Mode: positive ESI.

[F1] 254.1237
strong (>30%): 127.0391 [C6H7O3+]
medium (5-30%): 85.0286 [C4H5O2+] 87.0442 [C4H7O2+] 97.0286 [C5H5O2+] 99.0442 [C5H7O2+] 101.0235 [C4H5O3+] 109.0286 [C6H5O2+] 111.0443 [C6H7O2+] 113.0234 [C5H5O3+] 145.0497 [C6H9O4+] 155.0340 [C7H7O4+ (loss of C2H13NO3)] 169.0497 [C8H9O4+ (loss of CH11NO3)] 173.0446 [C7H9O5+ (loss of C2H11NO2)] 187.0604 [C8H11O5+ (loss of CH9NO2)] 205.0710 [C8H13O6+ (loss of CH7NO)]
weak (<5%): 75.0637 81.0338 95.0128 [C5H3O2+] 115.0389 [C5H7O3+] 117.0548 133.0497 [C5H9O4+] 141.0547 [C7H9O3+] 143.0341 157.0500
Annotation: Likely formula C9H16O7 ([M+NH4]+, ion C9H20NO7+). Observed at 95 s.

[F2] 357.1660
strong (>30%): 357.1666 [precursor]
medium (5-30%): 282.1220 [C13H18N2O5+•] 283.1291 [C13H19N2O5+ (loss of C3H6O2)] 297.1447 [C14H21N2O5+ (loss of C2H4O2)] 310.1164 [C14H18N2O6+•] 311.1242 [C14H19N2O6+ (loss of C2H6O)] 340.1009
weak (<5%): 85.0286 [C4H5O2+] 111.0440 [C6H7O2+] 129.1022 [C6H13N2O+] 138.0552 [C7H8NO2+] 140.0703 [C7H10NO2+] 163.0869 [C9H11N2O+] 164.0707 [C9H10NO2+] 182.0814 [C9H12NO3+] 191.0815 [C10H11N2O2+] 192.0657 [C10H10NO3+] 196.0965 [C10H14NO3+] 209.0923 [C10H13N2O3+] 219.0769 249.1226 251.1033 [C12H15N2O4+] 265.1179 [C13H17N2O4+ (loss of C3H8O3)] 279.0979 [C13H15N2O5+ (loss of C3H10O2)] 289.1191 [C15H17N2O4+ (loss of CH8O3)] 294.0984 [C14H16NO6+ (loss of C2H9NO)] 307.1296 [C15H19N2O5+ (loss of CH6O2)] 321.1069 321.1455 [C16H21N2O5+ (loss of 2 H2O)] 322.0938 322.1339 325.1429 339.1196 339.1572 340.1404 [C16H22NO7+ (loss of NH3)] 342.1428 [C15H22N2O7+•]
Annotation: Best ion formula, uncertain: C16H25N2O7+. Observed at 115 s.

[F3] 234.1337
strong (>30%): 83.0493 [C5H7O+] 98.0601 [C5H8NO+] 99.0442 [C5H7O2+] 110.0601 [C6H8NO+] 111.0441 [C6H7O2+] 125.0597 [C7H9O2+] 128.0707 [C6H10NO2+] 140.0707 [C7H10NO2+ (loss of C3H10O3)] 142.0864 [C7H12NO2+ (loss of C3H8O3)] 160.0970 [C7H14NO3+ (loss of C3H6O2)] 170.0813 [C8H12NO3+ (loss of C2H8O2)] 184.0970 [C9H14NO3+ (loss of CH6O2)] 202.1073 [C9H16NO4+ (loss of CH4O)]
medium (5-30%): 82.0653 [C5H8N+] 84.0445 [C4H6NO+] 86.0603 [C4H8NO+] 87.0442 [C4H7O2+] 97.0649 [C6H9O+] 100.0758 [C5H10NO+] 101.0598 [C5H9O2+] 113.0598 [C6H9O2+] 114.0550 [C5H8NO2+] 114.0914 [C6H12NO+] 116.0708 [C5H10NO2+] 124.0758 [C7H10NO+] 142.0501 143.0704 [C7H11O3+ (loss of C3H9NO2)] 152.0707 [C8H10NO2+ (loss of C2H10O3)] 155.0703 [C8H11O3+ (loss of C2H9NO2)] 166.0868 [C9H12NO2+ (loss of CH8O3)] 173.0812 [C8H13O4+ (loss of C2H7NO)] 185.0447 188.1069 199.0969 [C10H15O4+ (loss of H2O + NH3)] 216.1027 217.1075 [C10H17O5+ (loss of NH3)]
Annotation: The ion is C10H20NO5+. Likely class: Organooxygen compounds. Observed at 108 s.

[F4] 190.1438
strong (>30%): 129.0911 [C7H13O2+ (loss of C2H7NO)] 190.1437 [precursor]
medium (5-30%): 97.0649 [C6H9O+ (loss of C3H11NO2)] 145.0497
weak (<5%): 83.0494 [C5H7O+] 87.0806 [C5H11O+] 88.0393 [C3H6NO2+] 88.0759 [C4H10NO+] 97.0285 [C5H5O2+ (loss of C4H15NO)] 98.0601 [C5H8NO+ (loss of C4H12O2)] 100.1121 [C6H14N+ (loss of C3H6O3)] 102.0551 [C4H8NO2+ (loss of C5H12O)] 104.0708 [C4H10NO2+ (loss of C5H10O)] 111.0443 112.0757 [C6H10NO+ (loss of C3H10O2)] 113.0236 113.0600 [C6H9O2+ (loss of C3H11NO)] 116.0342 116.0711 [C5H10NO2+ (loss of C4H10O)] 121.9664 126.0186 127.0753 130.0501 130.0654 130.0862 [C6H12NO2+ (loss of C3H8O)] 131.0341 140.0704 148.0967 [C6H14NO3+ (loss of C3H6)] 155.0706 158.0448 158.0816 158.1174 [C8H16NO2+ (loss of CH4O)] 172.0966 172.1332 [C9H18NO2+ (loss of H2O)] 173.1417 177.0328
Annotation: The ion is C9H20NO3+. Observed at 123 s.

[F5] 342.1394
strong (>30%): 97.0285 [C5H5O2+] 115.0391 [C5H7O3+] 127.0392 [C6H7O3+] 175.0604 [C7H11O5+] 289.0916 [C12H17O8+ (loss of 2 H2O + NH3)]
medium (5-30%): 81.0338 [C5H5O+] 85.0286 [C4H5O2+] 87.0442 [C4H7O2+] 95.0491 [C6H7O+] 99.0443 [C5H7O2+] 101.0598 [C5H9O2+] 103.0391 [C4H7O3+] 111.0442 [C6H7O2+] 113.0235 [C5H5O3+] 113.0598 [C6H9O2+] 129.0550 [C6H9O3+] 131.0705 [C6H11O3+] 139.0393 [C7H7O3+] 143.0342 [C6H7O4+] 155.0342 [C7H7O4+] 169.0497 [C8H9O4+] 187.0603 [C8H11O5+] 197.0439 [C9H9O5+] 211.0597 [C10H11O5+] 225.0738 247.0801 257.0657 [C11H13O7+ (loss of CH11NO3)] 297.1461 306.0966 307.0791 307.1275 324.1113 325.1001 325.1374
weak (<5%): 133.0496 [C5H9O4+] 179.0340 [C9H7O4+]
Annotation: Likely formula C12H20O10 ([M+NH4]+, ion C12H24NO10+). Likely class: Organooxygen compounds. Observed at 116 s.

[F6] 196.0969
strong (>30%): 136.0759 [C8H10NO+ (loss of C2H4O2)] 137.0599 [C8H9O2+ (loss of C2H5NO)]
medium (5-30%): 85.0286 87.0442 91.0543 [C7H7+] 117.0547 119.0493 [C8H7O+ (loss of C2H7NO2)] 147.0443 [C9H7O2+ (loss of CH7NO)] 147.0650 164.0707 179.0704 [C10H11O3+ (loss of NH3)] 196.0964 [precursor]
weak (<5%): 89.0599 129.0548 178.0862
Annotation: Formula C10H13NO3, ion [M+H]+. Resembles Tyrosine methyl ester (C(c1ccc(O)cc1)C(N)C(=O)OC) but not peak for peak; possibly an isomer. Compound class: Carboxylic acids and derivatives. Observed at 110 s.

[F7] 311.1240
strong (>30%): 293.1133 [C14H17N2O5+ (loss of H2O)] 293.1497 311.1240 [precursor]
medium (5-30%): 110.0601 [C6H8NO+] 112.0758 [C6H10NO+] 124.0756 [C7H10NO+] 127.0392 [C6H7O3+] 136.0755 [C8H10NO+] 176.1069 [C11H14NO+] 206.0813 [C11H12NO3+] 206.1174 [C12H16NO2+] 207.1143 220.0970 [C12H14NO3+ (loss of C2H5NO3)] 221.1291 [C12H17N2O2+ (loss of C2H2O4)] 222.1130 [C12H16NO3+ (loss of C2H3NO3)] 233.0949 233.1308 247.1073 [C13H15N2O3+ (loss of CH2O2 + H2O)] 248.0922 [C13H14NO4+ (loss of CH5NO2)] 249.1252 251.1045 251.1411 261.1220 263.1390 265.1182 [C13H17N2O4+ (loss of CH2O2)] 266.1016 [C13H16NO5+ (loss of CH3NO)] 266.1421 267.1346 [C13H19N2O4+ (loss of CO2)] 275.1057 275.1371 276.0870 [C14H14NO5+ (loss of H2O + NH3)] 276.1248 279.0981 [C13H15N2O5+ (loss of CH4O)] 279.1336 294.0980 [C14H16NO6+ (loss of NH3)] 294.1377
Annotation: The ion is C14H19N2O6+. Observed at 127 s.

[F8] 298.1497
strong (>30%): 111.0442 [C6H7O2+] 127.0391 [C6H7O3+] 139.0391 [C7H7O3+] 171.0654 [C8H11O4+] 181.0497 [C9H9O4+] 199.0603 [C9H11O5+ (loss of C2H13NO3)] 213.0761 [C10H13O5+ (loss of CH11NO3)] 217.0710 [C9H13O6+ (loss of C2H11NO2)] 231.0867 [C10H15O6+ (loss of CH9NO2)] 249.0971 [C10H17O7+ (loss of CH7NO)]
medium (5-30%): 81.0336 [C5H5O+] 83.0494 [C5H7O+] 85.0285 [C4H5O2+] 87.0442 [C4H7O2+] 93.0336 [C6H5O+] 95.0491 [C6H7O+] 97.0285 [C5H5O2+] 99.0442 [C5H7O2+] 121.0285 [C7H5O2+] 125.0598 [C7H9O2+] 129.0546 [C6H9O3+] 141.0553 [C7H9O3+] 143.0344 [C6H7O4+] 149.0233 [C8H5O3+] 153.0549 [C8H9O3+] 155.0340 [C7H7O4+] 157.0498 [C7H9O4+] 167.0341 [C8H7O4+] 169.0497 [C8H9O4+] 183.0654 [C9H11O4+] 185.0449 [C8H9O5+] 253.1174 281.1127
weak (<5%): 103.0390 [C4H7O3+] 109.0286 [C6H5O2+] 151.0393 [C8H7O3+]
Annotation: Likely formula C11H20O8 ([M+NH4]+, ion C11H24NO8+). Observed at 99 s.

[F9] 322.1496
strong (>30%): 138.0551 [C7H8NO2+]
medium (5-30%): 84.0446 [C4H6NO+] 96.0444 [C5H6NO+] 98.0600 [C5H8NO+] 122.0967 [C8H12N+] 123.1044 126.0551 [C6H8NO2+] 135.0441 [C8H7O2+] 144.0657 [C6H10NO3+] 168.0658 [C8H10NO3+] 186.0763 [C8H12NO4+] 192.1751 195.0652 [C10H11O4+] 272.1130 [C12H18NO6+ (loss of CH6O2)] 290.1233 [C12H20NO7+ (loss of CH4O)] 290.1599 304.1905 305.1144
weak (<5%): 83.0493 99.0441 110.0601 111.0443 [C6H7O2+] 127.0394 134.0601 140.1068 152.0707 156.1020 167.0706 [C9H11O3+] 178.0499 180.0657 194.0815 [C10H12NO3+] 212.0916 [C10H14NO4+] 254.1012 277.1187 304.1245 304.1585
Annotation: Likely formula C13H23NO8 ([M+H]+, ion C13H24NO8+). Likely class: Organooxygen compounds. Observed at 118 s.

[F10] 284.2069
strong (>30%): 89.0598 [C4H9O2+] 133.0860 [C6H13O3+] 239.1494 [C10H23O6+ (loss of C2H7N)]
medium (5-30%): 127.0867 151.0965 [C6H15O4+] 155.0817 177.1124 266.1036 266.1425 266.1751 267.1348
weak (<5%): 87.0442 97.0286 [C5H5O2+] 99.0439 111.0442 124.0756 195.1239 206.0803 210.1502 220.0965 222.1134 224.0909 238.1064 239.1023 248.0914 248.1295 252.0891
Annotation: Likely formula C12H26O6 ([M+NH4]+, ion C12H30NO6+). Likely class: Organooxygen compounds. Observed at 128 s.
Chance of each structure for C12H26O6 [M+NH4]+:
3,6,9,12,15-Pentaoxaheptadecan-1-ol, CCOCCOCCOCCOCCOCCO: 0.41
other: 0.59

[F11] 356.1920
strong (>30%): 85.0286 [C4H5O2+] 94.0233 97.0286 [C5H5O2+] 99.0443 [C5H7O2+] 111.0439 [C6H7O2+] 127.0391 [C6H7O3+] 134.0812 [C5H12NO3+] 140.1070 [C8H14NO+] 145.0495 [C6H9O4+] 169.0499 [C8H9O4+] 237.0819 239.0541 311.1245 321.1024 338.1243 339.1160
medium (5-30%): 87.0443 [C4H7O2+] 103.0390 [C4H7O3+] 109.0284 [C6H5O2+] 117.0550 [C5H9O3+] 125.0597 [C7H9O2+] 129.0546 [C6H9O3+] 139.0391 [C7H7O3+] 141.0548 [C7H9O3+] 155.0339 [C7H7O4+] 179.0342 [C9H7O4+] 184.0742 [C9H12O4+•] 197.0441 211.0603 255.0939 257.0656 275.0758 279.1047 289.0929 293.1103 338.0869
Annotation: The ion is C14H30NO9+. This ion alone may not settle the call. Observed at 85 s.

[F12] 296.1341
strong (>30%): 97.0285 [C5H5O2+] 103.0391 [C4H7O3+] 127.0391 [C6H7O3+] 187.0603 [C8H11O5+]
medium (5-30%): 81.0337 [C5H5O+] 85.0286 [C4H5O2+] 99.0442 [C5H7O2+] 109.0286 [C6H5O2+] 129.0548 [C6H9O3+] 139.0392 [C7H7O3+] 141.0548 [C7H9O3+] 145.0498 [C6H9O4+] 169.0497 [C8H9O4+] 211.0968 219.0867 [C9H15O6+ (loss of C2H7NO2)] 229.0711 [C10H13O6+ (loss of CH9NO2)] 229.1060 247.0815 [C10H15O7+ (loss of CH7NO)] 279.1340
weak (<5%): 83.0495 [C5H7O+] 102.0551 111.0443 [C6H7O2+] 117.0546 [C5H9O3+] 155.0705 [C8H11O3+] 165.0909 173.0446 179.0694 197.0445 [C9H9O5+ (loss of C2H13NO3)] 246.0966 250.1443 264.1066 278.1051 278.1415 278.1764 279.0997
Annotation: Likely formula C11H18O8 ([M+NH4]+, ion C11H22NO8+). Observed at 120 s.

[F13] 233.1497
strong (>30%): 132.1021 [C6H14NO2+]
medium (5-30%): 101.0711 [C4H9N2O+] 173.1287 [C8H17N2O2+ (loss of C2H4O2)] 215.0453 233.1483 [precursor]
weak (<5%): 99.0443 201.1236 [C9H17N2O3+ (loss of CH4O)] 215.0817
Annotation: Likely formula C10H20N2O4 ([M+H]+, ion C10H21N2O4+). Likely class: Carboxylic acids and derivatives. Observed at 126 s.

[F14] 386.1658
strong (>30%): 155.0341 [C7H7O4+] 173.0448 [C7H9O5+]
medium (5-30%): 75.0445 [C3H7O2+] 83.0494 [C5H7O+] 85.0286 [C4H5O2+] 87.0443 [C4H7O2+] 97.0286 [C5H5O2+] 99.0442 [C5H7O2+] 111.0441 [C6H7O2+] 113.0233 [C5H5O3+] 127.0392 [C6H7O3+] 129.0548 [C6H9O3+] 131.0341 [C5H7O4+] 143.0704 [C7H11O3+] 145.0497 [C6H9O4+] 159.0291 [C6H7O5+] 191.0555 [C7H11O6+] 305.1036 333.0990 351.1106 369.1228 386.1701 [precursor]
weak (<5%): 95.0130 [C5H3O2+] 117.0545 [C5H9O3+] 125.0595 141.0182 [C6H5O4+] 157.0501 159.0656 184.0730 187.0603 [C8H11O5+] 259.0963 287.0920 323.1194
Annotation: Likely formula C14H24O11 ([M+NH4]+, ion C14H28NO11+). Likely class: Organooxygen compounds. Observed at 105 s.

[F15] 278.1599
strong (>30%): 83.0494 [C5H7O+] 85.0286 [C4H5O2+] 111.0442 [C6H7O2+] 118.0864 [C5H12NO2+] 128.0708 [C6H10NO2+] 129.0548 [C6H9O3+] 146.0813 [C6H12NO3+] 158.0814 [C7H12NO3+] 228.1229 [C11H18NO4+ (loss of CH6O2)] 246.1342 [C11H20NO5+ (loss of CH4O)]
medium (5-30%): 84.0446 [C4H6NO+] 86.0601 [C4H8NO+] 98.0600 [C5H8NO+] 99.0445 [C5H7O2+] 100.0759 [C5H10NO+] 101.0598 [C5H9O2+] 110.0603 [C6H8NO+] 118.0499 [C4H8NO3+] 124.0756 [C7H10NO+] 125.0600 [C7H9O2+] 126.0552 [C6H8NO2+] 126.0911 [C7H12NO+] 139.0390 [C7H7O3+] 142.0861 [C7H12NO2+] 144.0656 [C6H10NO3+] 168.0658 176.0921 [C7H14NO4+] 177.0953 184.0965 [C9H14NO3+ (loss of C3H10O3)] 210.1125 [C11H16NO3+ (loss of CH8O3)] 218.1186 228.0878 234.1500 246.0952 246.1141 260.1285
Annotation: Level 3: CAR 5:0;O2 | C12H23NO6 | [M+H]+. Observed at 98 s.

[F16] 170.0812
strong (>30%): 83.0493 [C5H7O+ (loss of C3H5NO2)] 111.0442 [C6H7O2+ (loss of C2H5NO)] 128.0707 [C6H10NO2+ (loss of C2H2O)]
medium (5-30%): 82.0653 [C5H8N+ (loss of C3H4O3)] 84.0446 [C4H6NO+ (loss of C4H6O2)] 86.0602 [C4H8NO+ (loss of C4H4O2)] 96.0445 [C5H6NO+ (loss of C3H6O2)] 98.0602 [C5H8NO+ (loss of C3H4O2)] 100.0758 [C5H10NO+ (loss of C3H2O2)] 110.0602 [C6H8NO+ (loss of C2H4O2)] 124.0758 [C7H10NO+ (loss of CH2O2)] 126.0550 [C6H8NO2+ (loss of C2H4O)] 138.0551 [C7H8NO2+ (loss of CH4O)] 152.0707 [C8H10NO2+ (loss of H2O)] 170.0816 [precursor]
Annotation: The ion is C8H12NO3+. Possibly formed in the source. Observed at 89 s.

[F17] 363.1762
strong (>30%): 134.0601 [C8H8NO+] 135.0442 [C8H7O2+] 176.0709 [C10H10NO2+] 193.0975 [C10H13N2O2+] 194.0813 [C10H12NO3+] 195.0651 [C10H11O4+] 235.1081 [C12H15N2O3+] 254.1025 [C12H16NO5+] 295.1290 [C14H19N2O5+ (loss of CH8O3)] 313.1396 [C14H21N2O6+ (loss of CH6O2)]
medium (5-30%): 82.0653 [C5H8N+] 98.0602 [C5H8NO+] 110.0601 [C6H8NO+] 126.0550 [C6H8NO2+] 128.0708 [C6H10NO2+] 138.0551 [C7H8NO2+] 149.0237 [C8H5O3+] 151.0867 [C8H11N2O+] 152.0703 [C8H10NO2+] 162.0553 [C9H8NO2+] 166.0864 [C9H12NO2+] 167.0703 [C9H11O3+] 168.0652 [C8H10NO3+] 177.0660 [C9H9N2O2+] 180.0655 [C9H10NO3+] 196.0601 [C9H10NO4+] 203.0816 212.0920 [C10H14NO4+] 221.0928 236.0911 [C12H14NO4+] 253.1186 [C12H17N2O4+] 278.1506 331.1554 345.1067 345.1437 345.1756
Annotation: Likely formula C15H26N2O8 ([M+H]+, ion C15H27N2O8+). Likely class: Organooxygen compounds. Observed at 126 s.
Chance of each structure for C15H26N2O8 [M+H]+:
COC(=O)C1(OC)CC(O)C(NC(C)=O)C(C(NC(C)=O)C(C)O)O1 (in silico): 0.14
other: 0.86

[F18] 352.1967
strong (>30%): 88.0759 [C4H10NO+] 98.0602 [C5H8NO+] 118.0864 [C5H12NO2+] 160.0972 [C7H14NO3+] 174.1127 [C8H16NO3+] 320.1705 [C14H26NO7+ (loss of CH4O)]
medium (5-30%): 83.0494 [C5H7O+] 84.0446 [C4H6NO+] 85.0287 [C4H5O2+] 86.0602 [C4H8NO+] 87.0444 [C4H7O2+] 99.0441 [C5H7O2+] 100.0757 [C5H10NO+] 102.0549 [C4H8NO2+] 110.0600 [C6H8NO+] 111.0441 [C6H7O2+] 112.0757 [C6H10NO+] 114.0918 [C6H12NO+] 116.0708 [C5H10NO2+] 121.0285 [C7H5O2+] 122.0273 124.0760 [C7H10NO+] 126.0552 [C6H8NO2+] 132.1019 [C6H14NO2+] 142.0868 [C7H12NO2+] 144.1023 [C7H14NO2+] 156.1024 [C8H14NO2+] 192.1235 [C8H18NO4+] 218.1389 [C10H20NO4+] 231.0444 289.1180 302.1237 307.1297 320.1312 334.1367 335.1221
Annotation: Likely formula C15H29NO8 ([M+H]+, ion C15H30NO8+). Likely class: Organooxygen compounds. Observed at 96 s.

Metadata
Source given for the study: Ocean Environmental Samples
Mass spectrometer: Q Exactive
Method: Q Exactive
Setting: ocean, CCE P2107 cruise
Dataset: 220420 CCEP2107JA EnvMetabOrbi
